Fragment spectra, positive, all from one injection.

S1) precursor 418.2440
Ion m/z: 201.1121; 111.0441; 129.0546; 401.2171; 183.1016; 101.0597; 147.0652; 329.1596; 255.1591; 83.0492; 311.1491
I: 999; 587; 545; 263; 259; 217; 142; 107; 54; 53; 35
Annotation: C20H32O8, [M+NH4]+: (AA-BD)2 cylic or an isomer (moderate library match). C1CCCOC(=O)CCCCC(=O)OCCCCOC(=O)CCCCC(=O)O1. tR 10.7 min.
Assigned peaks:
  m/z 401.2171 C20H33O8+ (loss of NH3)
  m/z 255.1591 C14H23O4+
  m/z 201.1121 C10H17O4+
  m/z 183.1016 C10H15O3+
  m/z 111.0441 C6H7O2+
  m/z 101.0597 C5H9O2+
  m/z 83.0492 C5H7O+

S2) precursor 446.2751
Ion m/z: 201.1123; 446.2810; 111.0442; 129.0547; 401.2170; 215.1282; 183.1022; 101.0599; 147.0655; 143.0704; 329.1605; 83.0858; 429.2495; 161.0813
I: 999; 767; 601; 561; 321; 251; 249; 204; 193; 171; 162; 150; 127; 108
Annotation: Ion C22H40NO8+, likely [M+NH4]+ of C22H36O8; structure open. tR 10.4 min.
Assigned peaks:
  m/z 429.2495 C22H37O8+ (loss of NH3)
  m/z 401.2170 C20H33O8+ (loss of C2H7N)
  m/z 329.1605 C16H25O7+
  m/z 215.1282 C11H19O4+
  m/z 201.1123 C10H17O4+
  m/z 183.1022 C10H15O3+
  m/z 161.0813 C7H13O4+
  m/z 143.0704 C7H11O3+
  m/z 111.0442 C6H7O2+
  m/z 101.0599 C5H9O2+
  m/z 83.0858 C6H11+

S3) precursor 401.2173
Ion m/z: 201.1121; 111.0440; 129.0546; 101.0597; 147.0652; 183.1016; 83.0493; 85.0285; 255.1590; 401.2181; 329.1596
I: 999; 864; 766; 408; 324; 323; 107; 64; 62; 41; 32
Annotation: Ion formula C20H33O8+; adduct and structure open. Likely class: Carboxylic acids and derivatives. tR 10.6 min.
Assigned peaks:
  m/z 401.2181 C20H33O8+ precursor
  m/z 255.1590 C14H23O4+
  m/z 201.1121 C10H17O4+
  m/z 183.1016 C10H15O3+
  m/z 111.0440 C6H7O2+
  m/z 101.0597 C5H9O2+
  m/z 85.0285 C4H5O2+
  m/z 83.0493 C5H7O+

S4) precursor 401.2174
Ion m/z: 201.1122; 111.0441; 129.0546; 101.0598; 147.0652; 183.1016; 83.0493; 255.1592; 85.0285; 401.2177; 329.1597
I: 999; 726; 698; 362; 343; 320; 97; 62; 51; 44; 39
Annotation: Ion formula C20H33O8+; adduct and structure open. Likely class: Carboxylic acids and derivatives. tR 10.7 min.
Assigned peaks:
  m/z 401.2177 C20H33O8+ precursor
  m/z 255.1592 C14H23O4+
  m/z 201.1122 C10H17O4+
  m/z 183.1016 C10H15O3+
  m/z 111.0441 C6H7O2+
  m/z 101.0598 C5H9O2+
  m/z 85.0285 C4H5O2+
  m/z 83.0493 C5H7O+

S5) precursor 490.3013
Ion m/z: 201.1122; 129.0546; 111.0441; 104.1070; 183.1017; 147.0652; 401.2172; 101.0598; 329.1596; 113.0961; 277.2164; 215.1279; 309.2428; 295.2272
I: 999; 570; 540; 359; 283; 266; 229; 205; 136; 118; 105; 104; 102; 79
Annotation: Tentative composition C24H44NO9+. tR 10.1 min.
Assigned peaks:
  m/z 401.2172 C20H33O8+ (loss of C4H11NO)
  m/z 329.1596 C16H25O7+
  m/z 309.2428 C19H33O3+
  m/z 295.2272 C18H31O3+
  m/z 277.2164 C18H29O2+
  m/z 215.1279 C11H19O4+
  m/z 201.1122 C10H17O4+
  m/z 183.1017 C10H15O3+
  m/z 113.0961 C7H13O+
  m/z 111.0441 C6H7O2+
  m/z 101.0598 C5H9O2+

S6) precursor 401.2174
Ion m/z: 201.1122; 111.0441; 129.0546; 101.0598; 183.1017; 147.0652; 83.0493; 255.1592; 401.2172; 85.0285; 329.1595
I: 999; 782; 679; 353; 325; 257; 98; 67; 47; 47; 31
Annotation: Ion formula C20H33O8+; adduct and structure open. Likely class: Carboxylic acids and derivatives. tR 10.5 min.
Assigned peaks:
  m/z 401.2172 C20H33O8+ precursor
  m/z 255.1592 C14H23O4+
  m/z 201.1122 C10H17O4+
  m/z 183.1017 C10H15O3+
  m/z 111.0441 C6H7O2+
  m/z 101.0598 C5H9O2+
  m/z 85.0285 C4H5O2+
  m/z 83.0493 C5H7O+

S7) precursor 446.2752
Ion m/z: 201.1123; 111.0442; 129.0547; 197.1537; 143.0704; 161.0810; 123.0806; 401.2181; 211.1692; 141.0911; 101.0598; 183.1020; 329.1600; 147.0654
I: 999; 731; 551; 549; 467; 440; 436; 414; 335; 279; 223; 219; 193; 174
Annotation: Ion formula C22H40NO8+; adduct and structure open. tR 10.5 min.
Assigned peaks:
  m/z 401.2181 C20H33O8+ (loss of C2H7N)
  m/z 329.1600 C16H25O7+
  m/z 211.1692 C13H23O2+
  m/z 201.1123 C10H17O4+
  m/z 197.1537 C12H21O2+
  m/z 183.1020 C10H15O3+
  m/z 161.0810 C7H13O4+
  m/z 143.0704 C7H11O3+
  m/z 141.0911 C8H13O2+
  m/z 123.0806 C8H11O+
  m/z 111.0442 C6H7O2+
  m/z 101.0598 C5H9O2+

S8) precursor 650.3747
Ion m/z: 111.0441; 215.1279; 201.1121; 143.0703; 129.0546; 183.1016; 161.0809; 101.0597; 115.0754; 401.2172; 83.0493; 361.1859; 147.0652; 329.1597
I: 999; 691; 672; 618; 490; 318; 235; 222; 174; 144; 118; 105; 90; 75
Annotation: Ion C31H56NO13+, likely [M+NH4]+ of C31H52O13; structure open. tR 9.9 min.
Assigned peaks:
  m/z 401.2172 C20H33O8+
  m/z 361.1859 C17H29O8+
  m/z 329.1597 C16H25O7+
  m/z 215.1279 C11H19O4+
  m/z 201.1121 C10H17O4+
  m/z 183.1016 C10H15O3+
  m/z 161.0809 C7H13O4+
  m/z 143.0703 C7H11O3+
  m/z 115.0754 C6H11O2+
  m/z 111.0441 C6H7O2+
  m/z 101.0597 C5H9O2+
  m/z 83.0493 C5H7O+

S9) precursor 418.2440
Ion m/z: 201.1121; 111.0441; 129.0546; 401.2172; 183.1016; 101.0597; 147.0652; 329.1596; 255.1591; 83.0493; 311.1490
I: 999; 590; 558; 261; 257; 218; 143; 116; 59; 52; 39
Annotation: Level 3: C20H32O8 | [M+NH4]+ | (AA-BD)2 cylic or isomer | O=C1CCCCC(=O)OCCCCOC(=O)CCCCC(=O)OCCCCO1. tR 10.6 min.
Assigned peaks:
  m/z 401.2172 C20H33O8+ (loss of NH3)
  m/z 255.1591 C14H23O4+
  m/z 201.1121 C10H17O4+
  m/z 183.1016 C10H15O3+
  m/z 111.0441 C6H7O2+
  m/z 101.0597 C5H9O2+
  m/z 83.0493 C5H7O+

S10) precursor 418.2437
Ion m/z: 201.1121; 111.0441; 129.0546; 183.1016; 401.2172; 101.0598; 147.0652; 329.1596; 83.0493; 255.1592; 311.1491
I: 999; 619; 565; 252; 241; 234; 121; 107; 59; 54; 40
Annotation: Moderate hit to (AA-BD)2 cylic, O=C1CCCCC(=O)OCCCCOC(=O)CCCCC(=O)OCCCCO1; C20H32O8 as [M+NH4]+. The formula is firmer than the structure. tR 10.1 min.
Assigned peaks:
  m/z 401.2172 C20H33O8+ (loss of NH3)
  m/z 255.1592 C14H23O4+
  m/z 201.1121 C10H17O4+
  m/z 183.1016 C10H15O3+
  m/z 111.0441 C6H7O2+
  m/z 101.0598 C5H9O2+
  m/z 83.0493 C5H7O+

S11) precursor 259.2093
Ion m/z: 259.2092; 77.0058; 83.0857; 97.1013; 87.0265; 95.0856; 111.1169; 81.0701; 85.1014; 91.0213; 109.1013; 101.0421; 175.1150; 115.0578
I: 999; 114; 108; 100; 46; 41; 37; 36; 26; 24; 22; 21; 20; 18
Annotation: Ion C15H31OS+, likely [M+H]+ of C15H30OS; structure open. tR 10.7 min.
Assigned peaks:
  m/z 259.2092 C15H31OS+ precursor
  m/z 175.1150 C9H19OS+ (loss of C6H12)
  m/z 115.0578 C6H11S+
  m/z 111.1169 C8H15+
  m/z 109.1013 C8H13+
  m/z 101.0421 C5H9S+
  m/z 97.1013 C7H13+
  m/z 95.0856 C7H11+
  m/z 91.0213 C3H7OS+
  m/z 87.0265 C4H7S+
  m/z 85.1014 C6H13+
  m/z 83.0857 C6H11+
  m/z 81.0701 C6H9+
  m/z 77.0058 C2H5OS+

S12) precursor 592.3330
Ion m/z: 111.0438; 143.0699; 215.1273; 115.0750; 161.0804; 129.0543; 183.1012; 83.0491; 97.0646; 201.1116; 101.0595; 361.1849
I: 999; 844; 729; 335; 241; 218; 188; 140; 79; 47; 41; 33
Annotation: Ion C28H50NO12+, likely [M+NH4]+ of C28H46O12; structure open. tR 10.2 min.
Assigned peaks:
  m/z 215.1273 C11H19O4+
  m/z 201.1116 C10H17O4+
  m/z 183.1012 C10H15O3+
  m/z 161.0804 C7H13O4+
  m/z 143.0699 C7H11O3+
  m/z 115.0750 C6H11O2+
  m/z 111.0438 C6H7O2+
  m/z 101.0595 C5H9O2+
  m/z 97.0646 C6H9O+
  m/z 83.0491 C5H7O+

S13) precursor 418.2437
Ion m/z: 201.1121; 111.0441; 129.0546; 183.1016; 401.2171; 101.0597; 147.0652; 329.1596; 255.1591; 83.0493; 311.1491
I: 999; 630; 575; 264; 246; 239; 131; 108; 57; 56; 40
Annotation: [M+NH4]+ of C20H32O8. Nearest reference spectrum (AA-BD)2 cylic, O=C1CCCCC(=O)OCCCCOC(=O)CCCCC(=O)OCCCCO1; the fit is partial, so an isomer is as likely. tR 10.2 min.
Assigned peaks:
  m/z 401.2171 C20H33O8+ (loss of NH3)
  m/z 255.1591 C14H23O4+
  m/z 201.1121 C10H17O4+
  m/z 183.1016 C10H15O3+
  m/z 111.0441 C6H7O2+
  m/z 101.0597 C5H9O2+
  m/z 83.0493 C5H7O+

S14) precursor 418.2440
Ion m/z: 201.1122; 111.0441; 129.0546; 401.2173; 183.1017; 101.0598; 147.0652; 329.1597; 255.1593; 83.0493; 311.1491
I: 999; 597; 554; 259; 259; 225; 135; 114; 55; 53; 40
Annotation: Tentative: (AA-BD)2 cylic (C20H32O8, [M+NH4]+), O=C1CCCCC(=O)OCCCCOC(=O)CCCCC(=O)OCCCCO1, or a close isomer. tR 10.5 min.
Assigned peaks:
  m/z 401.2173 C20H33O8+ (loss of NH3)
  m/z 255.1593 C14H23O4+
  m/z 201.1122 C10H17O4+
  m/z 183.1017 C10H15O3+
  m/z 111.0441 C6H7O2+
  m/z 101.0598 C5H9O2+
  m/z 83.0493 C5H7O+

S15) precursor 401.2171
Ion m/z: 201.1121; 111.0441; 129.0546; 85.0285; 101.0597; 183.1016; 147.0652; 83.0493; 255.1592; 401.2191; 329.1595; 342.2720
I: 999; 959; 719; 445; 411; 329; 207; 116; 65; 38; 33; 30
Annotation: Ion formula C20H33O8+; adduct and structure open. Likely class: Carboxylic acids and derivatives. tR 10.2 min.
Assigned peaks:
  m/z 401.2191 C20H33O8+ precursor
  m/z 255.1592 C14H23O4+
  m/z 201.1121 C10H17O4+
  m/z 183.1016 C10H15O3+
  m/z 111.0441 C6H7O2+
  m/z 101.0597 C5H9O2+
  m/z 85.0285 C4H5O2+
  m/z 83.0493 C5H7O+

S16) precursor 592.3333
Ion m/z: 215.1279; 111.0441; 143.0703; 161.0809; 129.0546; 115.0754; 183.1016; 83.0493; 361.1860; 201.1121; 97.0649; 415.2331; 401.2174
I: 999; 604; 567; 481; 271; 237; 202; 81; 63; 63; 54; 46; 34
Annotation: Ion C28H50NO12+, likely [M+NH4]+ of C28H46O12; structure open. tR 10.4 min.
Assigned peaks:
  m/z 415.2331 C21H35O8+
  m/z 361.1860 C17H29O8+
  m/z 215.1279 C11H19O4+
  m/z 201.1121 C10H17O4+
  m/z 183.1016 C10H15O3+
  m/z 161.0809 C7H13O4+
  m/z 143.0703 C7H11O3+
  m/z 115.0754 C6H11O2+
  m/z 111.0441 C6H7O2+
  m/z 97.0649 C6H9O+
  m/z 83.0493 C5H7O+

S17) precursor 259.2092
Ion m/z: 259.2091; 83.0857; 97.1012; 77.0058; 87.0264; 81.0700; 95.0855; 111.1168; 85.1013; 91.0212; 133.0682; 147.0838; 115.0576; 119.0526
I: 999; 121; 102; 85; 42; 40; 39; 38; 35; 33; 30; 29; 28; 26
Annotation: Ion C15H31OS+, likely [M+H]+ of C15H30OS; structure open. tR 10.6 min.
Assigned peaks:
  m/z 259.2091 C15H31OS+ precursor
  m/z 133.0682 C6H13OS+
  m/z 119.0526 C5H11OS+
  m/z 115.0576 C6H11S+
  m/z 111.1168 C8H15+
  m/z 97.1012 C7H13+
  m/z 95.0855 C7H11+
  m/z 91.0212 C3H7OS+
  m/z 87.0264 C4H7S+
  m/z 85.1013 C6H13+
  m/z 83.0857 C6H11+
  m/z 81.0700 C6H9+
  m/z 77.0058 C2H5OS+

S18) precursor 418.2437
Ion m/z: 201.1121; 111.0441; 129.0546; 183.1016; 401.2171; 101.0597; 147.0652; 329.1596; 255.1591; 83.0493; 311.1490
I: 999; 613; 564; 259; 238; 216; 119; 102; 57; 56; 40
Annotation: Formula C20H32O8, ion [M+NH4]+. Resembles (AA-BD)2 cylic (O=C1CCCCC(=O)OCCCCOC(=O)CCCCC(=O)OCCCCO1) but not peak for peak; possibly an isomer. tR 9.9 min.
Assigned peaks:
  m/z 401.2171 C20H33O8+ (loss of NH3)
  m/z 255.1591 C14H23O4+
  m/z 201.1121 C10H17O4+
  m/z 183.1016 C10H15O3+
  m/z 111.0441 C6H7O2+
  m/z 101.0597 C5H9O2+
  m/z 83.0493 C5H7O+

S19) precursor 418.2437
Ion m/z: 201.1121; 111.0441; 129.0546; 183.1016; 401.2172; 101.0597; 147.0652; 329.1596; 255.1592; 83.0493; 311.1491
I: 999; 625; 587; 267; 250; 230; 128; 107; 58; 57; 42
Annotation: Tentative: (AA-BD)2 cylic (C20H32O8, [M+NH4]+), O=C1CCCCC(=O)OCCCCOC(=O)CCCCC(=O)OCCCCO1, or a close isomer. tR 10.0 min.
Assigned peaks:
  m/z 401.2172 C20H33O8+ (loss of NH3)
  m/z 255.1592 C14H23O4+
  m/z 201.1121 C10H17O4+
  m/z 183.1016 C10H15O3+
  m/z 111.0441 C6H7O2+
  m/z 101.0597 C5H9O2+
  m/z 83.0493 C5H7O+

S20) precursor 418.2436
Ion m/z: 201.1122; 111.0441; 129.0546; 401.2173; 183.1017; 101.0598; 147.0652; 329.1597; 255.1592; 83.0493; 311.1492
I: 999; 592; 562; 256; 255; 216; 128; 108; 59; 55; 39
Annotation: C20H32O8, [M+NH4]+: (AA-BD)2 cylic or an isomer (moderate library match). C1CCCOC(=O)CCCCC(=O)OCCCCOC(=O)CCCCC(=O)O1. tR 10.3 min.
Assigned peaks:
  m/z 401.2173 C20H33O8+ (loss of NH3)
  m/z 255.1592 C14H23O4+
  m/z 201.1122 C10H17O4+
  m/z 183.1017 C10H15O3+
  m/z 111.0441 C6H7O2+
  m/z 101.0598 C5H9O2+
  m/z 83.0493 C5H7O+

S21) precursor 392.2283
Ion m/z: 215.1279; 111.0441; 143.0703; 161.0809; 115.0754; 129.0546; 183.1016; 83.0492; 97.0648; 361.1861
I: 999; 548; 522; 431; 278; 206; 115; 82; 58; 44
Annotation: Ion C18H34NO8+, likely [M+NH4]+ of C18H30O8; structure open. tR 10.0 min.
Possible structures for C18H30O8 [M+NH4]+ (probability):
  COC(=O)CCCCC(=O)OCCCCOC(=O)CCCCC(=O)OC (27%)
  not listed (73%)
Assigned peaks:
  m/z 361.1861 C17H29O8+ (loss of CH5N)
  m/z 215.1279 C11H19O4+
  m/z 183.1016 C10H15O3+
  m/z 161.0809 C7H13O4+
  m/z 143.0703 C7H11O3+
  m/z 115.0754 C6H11O2+
  m/z 111.0441 C6H7O2+
  m/z 97.0648 C6H9O+
  m/z 83.0492 C5H7O+

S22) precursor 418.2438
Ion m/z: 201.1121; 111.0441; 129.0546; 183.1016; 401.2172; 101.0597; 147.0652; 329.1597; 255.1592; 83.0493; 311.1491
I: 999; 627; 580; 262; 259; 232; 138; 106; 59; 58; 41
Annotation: C20H32O8, [M+NH4]+: (AA-BD)2 cylic or an isomer (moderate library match). O=C1CCCCC(=O)OCCCCOC(=O)CCCCC(=O)OCCCCO1. tR 10.4 min.
Assigned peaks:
  m/z 401.2172 C20H33O8+ (loss of NH3)
  m/z 255.1592 C14H23O4+
  m/z 201.1121 C10H17O4+
  m/z 183.1016 C10H15O3+
  m/z 111.0441 C6H7O2+
  m/z 101.0597 C5H9O2+
  m/z 83.0493 C5H7O+

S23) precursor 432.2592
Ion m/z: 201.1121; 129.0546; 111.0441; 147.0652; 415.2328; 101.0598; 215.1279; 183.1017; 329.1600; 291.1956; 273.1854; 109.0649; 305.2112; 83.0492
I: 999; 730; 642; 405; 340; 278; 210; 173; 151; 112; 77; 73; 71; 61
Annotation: Ion C21H38NO8+, likely [M+NH4]+ of C21H34O8; structure open. tR 10.0 min.
Assigned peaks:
  m/z 415.2328 C21H35O8+ (loss of NH3)
  m/z 329.1600 C16H25O7+
  m/z 305.2112 C19H29O3+
  m/z 291.1956 C18H27O3+
  m/z 273.1854 C18H25O2+
  m/z 215.1279 C11H19O4+
  m/z 201.1121 C10H17O4+
  m/z 183.1017 C10H15O3+
  m/z 111.0441 C6H7O2+
  m/z 109.0649 C7H9O+
  m/z 101.0598 C5H9O2+
  m/z 83.0492 C5H7O+

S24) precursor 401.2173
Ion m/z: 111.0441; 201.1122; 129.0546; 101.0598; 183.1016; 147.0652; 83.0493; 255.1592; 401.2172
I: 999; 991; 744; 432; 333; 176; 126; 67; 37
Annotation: Ion formula C20H33O8+; adduct and structure open. tR 9.9 min.
Assigned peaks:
  m/z 401.2172 C20H33O8+ precursor
  m/z 255.1592 C14H23O4+
  m/z 201.1122 C10H17O4+
  m/z 183.1016 C10H15O3+
  m/z 111.0441 C6H7O2+
  m/z 101.0598 C5H9O2+
  m/z 83.0493 C5H7O+

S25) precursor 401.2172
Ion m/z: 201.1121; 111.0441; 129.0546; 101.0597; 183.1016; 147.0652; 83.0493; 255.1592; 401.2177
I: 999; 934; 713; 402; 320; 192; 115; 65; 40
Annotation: Ion formula C20H33O8+; adduct and structure open. Likely class: Carboxylic acids and derivatives. tR 10.0 min.
Assigned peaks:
  m/z 401.2177 C20H33O8+ precursor
  m/z 255.1592 C14H23O4+
  m/z 201.1121 C10H17O4+
  m/z 183.1016 C10H15O3+
  m/z 111.0441 C6H7O2+
  m/z 101.0597 C5H9O2+
  m/z 83.0493 C5H7O+

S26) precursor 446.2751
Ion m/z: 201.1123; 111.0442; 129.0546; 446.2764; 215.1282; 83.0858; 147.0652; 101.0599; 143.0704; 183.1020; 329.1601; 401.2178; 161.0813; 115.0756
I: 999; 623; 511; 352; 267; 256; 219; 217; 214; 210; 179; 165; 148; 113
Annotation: Ion C22H40NO8+, likely [M+NH4]+ of C22H36O8; structure open. tR 10.3 min.
Assigned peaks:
  m/z 446.2764 C22H40NO8+ precursor
  m/z 401.2178 C20H33O8+ (loss of C2H7N)
  m/z 329.1601 C16H25O7+
  m/z 215.1282 C11H19O4+
  m/z 201.1123 C10H17O4+
  m/z 183.1020 C10H15O3+
  m/z 161.0813 C7H13O4+
  m/z 143.0704 C7H11O3+
  m/z 115.0756 C6H11O2+
  m/z 111.0442 C6H7O2+
  m/z 101.0599 C5H9O2+
  m/z 83.0858 C6H11+

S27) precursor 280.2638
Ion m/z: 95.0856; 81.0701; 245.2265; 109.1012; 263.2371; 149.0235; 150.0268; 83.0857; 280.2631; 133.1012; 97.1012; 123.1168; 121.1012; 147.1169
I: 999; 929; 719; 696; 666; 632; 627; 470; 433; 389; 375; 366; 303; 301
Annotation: Ion formula C18H34NO+; adduct and structure open. tR 10.7 min.
Assigned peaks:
  m/z 280.2631 C18H34NO+ precursor
  m/z 263.2371 C18H31O+ (loss of NH3)
  m/z 245.2265 C18H29+ (loss of H2O + NH3)
  m/z 147.1169 C11H15+
  m/z 133.1012 C10H13+
  m/z 123.1168 C9H15+
  m/z 121.1012 C9H13+
  m/z 109.1012 C8H13+
  m/z 97.1012 C7H13+
  m/z 95.0856 C7H11+
  m/z 83.0857 C6H11+
  m/z 81.0701 C6H9+

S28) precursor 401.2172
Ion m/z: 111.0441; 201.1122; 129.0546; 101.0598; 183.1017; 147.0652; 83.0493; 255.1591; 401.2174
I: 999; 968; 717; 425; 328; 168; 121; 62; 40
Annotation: Ion formula C20H33O8+; adduct and structure open. Likely class: Carboxylic acids and derivatives. tR 9.8 min.
Assigned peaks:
  m/z 401.2174 C20H33O8+ precursor
  m/z 255.1591 C14H23O4+
  m/z 201.1122 C10H17O4+
  m/z 183.1017 C10H15O3+
  m/z 111.0441 C6H7O2+
  m/z 101.0598 C5H9O2+
  m/z 83.0493 C5H7O+

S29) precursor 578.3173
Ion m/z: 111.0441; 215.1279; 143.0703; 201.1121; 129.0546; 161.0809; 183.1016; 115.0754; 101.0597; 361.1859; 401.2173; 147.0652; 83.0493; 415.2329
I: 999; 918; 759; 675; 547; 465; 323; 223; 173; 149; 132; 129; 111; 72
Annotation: Ion C27H48NO12+, likely [M+NH4]+ of C27H44O12; structure open. Likely class: Carboxylic acids and derivatives. tR 9.8 min.
Possible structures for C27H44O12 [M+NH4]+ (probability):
  COC(=O)CCCCC(=O)OCCCCOC(=O)CCCCC(=O)OCCCCOC(=O)CCCCC(=O)O (in silico) (15%)
  not listed (85%)
Assigned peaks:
  m/z 415.2329 C21H35O8+
  m/z 401.2173 C20H33O8+
  m/z 361.1859 C17H29O8+
  m/z 215.1279 C11H19O4+
  m/z 201.1121 C10H17O4+
  m/z 183.1016 C10H15O3+
  m/z 161.0809 C7H13O4+
  m/z 143.0703 C7H11O3+
  m/z 115.0754 C6H11O2+
  m/z 111.0441 C6H7O2+
  m/z 101.0597 C5H9O2+
  m/z 83.0493 C5H7O+

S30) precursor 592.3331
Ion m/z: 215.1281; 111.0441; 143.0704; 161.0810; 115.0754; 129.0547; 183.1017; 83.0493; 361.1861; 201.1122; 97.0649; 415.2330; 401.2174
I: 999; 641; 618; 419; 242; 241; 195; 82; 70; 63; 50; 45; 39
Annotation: Ion C28H50NO12+, likely [M+NH4]+ of C28H46O12; structure open. tR 10.3 min.
Assigned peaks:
  m/z 415.2330 C21H35O8+
  m/z 361.1861 C17H29O8+
  m/z 215.1281 C11H19O4+
  m/z 201.1122 C10H17O4+
  m/z 183.1017 C10H15O3+
  m/z 161.0810 C7H13O4+
  m/z 143.0704 C7H11O3+
  m/z 115.0754 C6H11O2+
  m/z 111.0441 C6H7O2+
  m/z 97.0649 C6H9O+
  m/z 83.0493 C5H7O+

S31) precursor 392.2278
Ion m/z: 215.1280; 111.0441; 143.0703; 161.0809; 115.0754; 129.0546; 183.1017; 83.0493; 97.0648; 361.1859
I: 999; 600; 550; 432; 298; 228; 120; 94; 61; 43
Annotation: Ion C18H34NO8+, likely [M+NH4]+ of C18H30O8; structure open. tR 9.9 min.
Possible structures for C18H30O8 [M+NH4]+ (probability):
  COC(=O)CCCCC(=O)OCCCCOC(=O)CCCCC(=O)OC (27%)
  not listed (73%)
Assigned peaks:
  m/z 361.1859 C17H29O8+ (loss of CH5N)
  m/z 215.1280 C11H19O4+
  m/z 183.1017 C10H15O3+
  m/z 161.0809 C7H13O4+
  m/z 143.0703 C7H11O3+
  m/z 115.0754 C6H11O2+
  m/z 111.0441 C6H7O2+
  m/z 97.0648 C6H9O+
  m/z 83.0493 C5H7O+

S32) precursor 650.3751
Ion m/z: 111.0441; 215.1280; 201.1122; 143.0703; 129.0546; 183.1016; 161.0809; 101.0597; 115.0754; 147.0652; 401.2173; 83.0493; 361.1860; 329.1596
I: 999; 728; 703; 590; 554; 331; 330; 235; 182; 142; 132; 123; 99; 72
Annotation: Ion C31H56NO13+, likely [M+NH4]+ of C31H52O13; structure open. tR 10.0 min.
Assigned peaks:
  m/z 401.2173 C20H33O8+
  m/z 361.1860 C17H29O8+
  m/z 329.1596 C16H25O7+
  m/z 215.1280 C11H19O4+
  m/z 201.1122 C10H17O4+
  m/z 183.1016 C10H15O3+
  m/z 161.0809 C7H13O4+
  m/z 143.0703 C7H11O3+
  m/z 115.0754 C6H11O2+
  m/z 111.0441 C6H7O2+
  m/z 101.0597 C5H9O2+
  m/z 83.0493 C5H7O+

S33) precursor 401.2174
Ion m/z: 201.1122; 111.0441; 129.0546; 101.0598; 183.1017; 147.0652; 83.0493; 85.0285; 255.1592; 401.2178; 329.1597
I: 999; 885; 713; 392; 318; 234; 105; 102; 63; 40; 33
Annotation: Ion formula C20H33O8+; adduct and structure open. Likely class: Carboxylic acids and derivatives. tR 10.4 min.
Assigned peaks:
  m/z 401.2178 C20H33O8+ precursor
  m/z 255.1592 C14H23O4+
  m/z 201.1122 C10H17O4+
  m/z 183.1017 C10H15O3+
  m/z 111.0441 C6H7O2+
  m/z 101.0598 C5H9O2+
  m/z 85.0285 C4H5O2+
  m/z 83.0493 C5H7O+

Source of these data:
Source given for the study: environmental samples
Acquired on: Q Exactive
Study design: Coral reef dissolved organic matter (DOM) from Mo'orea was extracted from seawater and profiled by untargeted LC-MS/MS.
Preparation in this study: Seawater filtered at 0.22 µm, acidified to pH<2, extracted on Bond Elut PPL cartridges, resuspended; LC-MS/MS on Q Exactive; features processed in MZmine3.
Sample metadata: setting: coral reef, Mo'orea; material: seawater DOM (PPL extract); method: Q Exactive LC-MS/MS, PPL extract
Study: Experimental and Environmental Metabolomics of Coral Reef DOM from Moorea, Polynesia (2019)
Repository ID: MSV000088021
